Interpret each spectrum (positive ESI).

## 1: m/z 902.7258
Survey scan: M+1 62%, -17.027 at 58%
* 81.0703 -> 664 [C6H9+],
* 88.1124 -> 449 [C5H14N+],
* 95.0858 -> 572 [C7H11+],
* 109.1013 -> 970 [C8H13+],
* 123.1167 -> 428 [C9H15+],
* 337.2724 -> 660,
* 557.4548 -> 605,
* 603.5339 -> 999 [C39H71O4+],
* 647.5016 -> 471,
* 817.6084 -> 576
Call: Precursor ion composition C58H96NO6+; no structure assigned. Retention 14.5 min. Collision energy 25.

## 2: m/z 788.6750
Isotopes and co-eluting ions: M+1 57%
* 81.0703 -> 126 [C6H9+],
* 95.0858 -> 128 [C7H11+],
* 109.1013 -> 63 [C8H13+],
* 123.1168 -> 45 [C9H15+],
* 155.1427 -> 101 [C10H19O+],
* 263.2361 -> 94,
* 491.4083 -> 999 [C31H55O4+],
* 517.4243 -> 58 [C33H57O4+],
* 573.4865 -> 73 [C37H65O4+],
* 599.5023 -> 464 [C39H67O4+ (C10H23NO2 lost)]
Call: triacylglycerol; TG 46:4; C49H86O6; [M+NH4]+. Retention 14.5 min. Collision energy 25.

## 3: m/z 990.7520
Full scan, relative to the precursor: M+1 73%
* 79.0547 -> 200 [C6H7+],
* 81.0703 -> 220 [C6H9+],
* 91.0546 -> 240 [C7H7+],
* 93.0702 -> 250 [C7H9+],
* 95.0858 -> 186 [C7H11+],
* 107.0857 -> 164 [C8H11+],
* 119.0855 -> 201 [C9H11+],
* 121.1011 -> 193 [C9H13+],
* 131.0854 -> 200 [C10H11+],
* 645.4868 -> 999
Call: Ion formula C63H101NNaO6+; adduct and structure open. Another ion of the same compound would help confirm this. Retention 14.6 min. Collision energy 25.

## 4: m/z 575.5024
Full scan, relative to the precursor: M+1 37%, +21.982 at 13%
* 81.0703 -> 229 [C6H9+],
* 83.0860 -> 91 [C6H11+],
* 85.1016 -> 81 [C6H13+],
* 95.0858 -> 237 [C7H11+],
* 97.1014 -> 68 [C7H13+],
* 109.1014 -> 162 [C8H13+],
* 123.1169 -> 102 [C9H15+],
* 197.0806 -> 104 [C10H13O4+],
* 263.2360 -> 70,
* 575.5020 -> 999 [C37H67O4+ (precursor)]
Call: Ion formula C37H67O4+; adduct and structure open. Retention 14.5 min. Collision energy 25.

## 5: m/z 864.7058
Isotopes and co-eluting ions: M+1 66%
* 81.0703 -> 513 [C6H9+],
* 93.0702 -> 303 [C7H9+],
* 95.0858 -> 438 [C7H11+],
* 121.1012 -> 368 [C9H13+],
* 161.1321 -> 339 [C12H17+],
* 337.2730 -> 279 [C21H37O3+],
* 567.4396 -> 585 [C37H59O4+],
* 569.4551 -> 518 [C37H61O4+],
* 571.4707 -> 999 [C37H63O4+],
* 595.4717 -> 511 [C39H63O4+]
Call: triacylglycerol; TG 52:8; C55H90O6; [M+NH4]+. Only the total of carbons and double bonds is known. Retention 14.5 min. Collision energy 25.

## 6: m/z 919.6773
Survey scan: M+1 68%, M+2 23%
* 81.0703 -> 26 [C6H9+],
* 95.0858 -> 28 [C7H11+],
* 569.4550 -> 20,
* 591.4376 -> 55 [C37H60NaO4+],
* 617.4540 -> 51 [C39H62NaO4+],
* 637.4807 -> 32 [C39H66NaO5+],
* 639.5071 -> 20,
* 643.4683 -> 24 [C41H64NaO4+],
* 665.4532 -> 37 [C43H62NaO4+],
* 919.6882 -> 999 [C59H92NaO6+ (precursor)]
Call: Best ion formula, uncertain: C59H92NaO6+. Retention 14.5 min. Collision energy 25.

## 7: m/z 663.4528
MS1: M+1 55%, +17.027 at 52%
* 439.2025 -> 196 [C26H32O4P+],
* 495.2649 -> 999 [C30H40O4P+ (C12H24 lost)],
* 551.3272 -> 687 [C34H48O4P+ (C8H16 lost)],
* 607.3901 -> 382 [C38H56O4P+ (C4H8 lost)],
* 663.4523 -> 100 [C42H64O4P+ (precursor)]
Call: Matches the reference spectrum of Tris(2,4-di-tert-butylphenyl)phosphate. Formula C42H63O4P, ion [M+H]+, structure CC(C)(C)c1ccc(OP(=O)(Oc2ccc(C(C)(C)C)cc2C(C)(C)C)Oc2ccc(C(C)(C)C)cc2C(C)(C)C)c(C(C)(C)C)c1. Retention 14.5 min. Collision energy 25.

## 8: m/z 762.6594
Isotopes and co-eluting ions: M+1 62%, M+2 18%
* 95.0857 -> 377 [C7H11+],
* 463.3777 -> 387 [C29H51O4+],
* 465.3928 -> 999 [C29H53O4+],
* 467.4084 -> 364 [C29H55O4+],
* 489.3925 -> 557 [C31H53O4+],
* 517.4241 -> 454 [C33H57O4+],
* 519.4395 -> 428 [C33H59O4+],
* 547.4709 -> 612 [C35H63O4+],
* 573.4858 -> 483,
* 575.5024 -> 344 [C37H67O4+ (C10H21NO2 lost)]
Call: [M+NH4]+ of TG 44:3, C47H84O6 (rule-based lipid annotation). Retention 14.5 min. Collision energy 25.

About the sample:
MS platform: Thermo Q Exactive Plus Orbitrap
Sample metadata: run type: pooled QC; method: positive mode, reversed phase C18; material: Liver; chromatography: Reversed phase; ACQUITY UPLC CSH C18 (100 x 2.1mm,1.7um)
Study: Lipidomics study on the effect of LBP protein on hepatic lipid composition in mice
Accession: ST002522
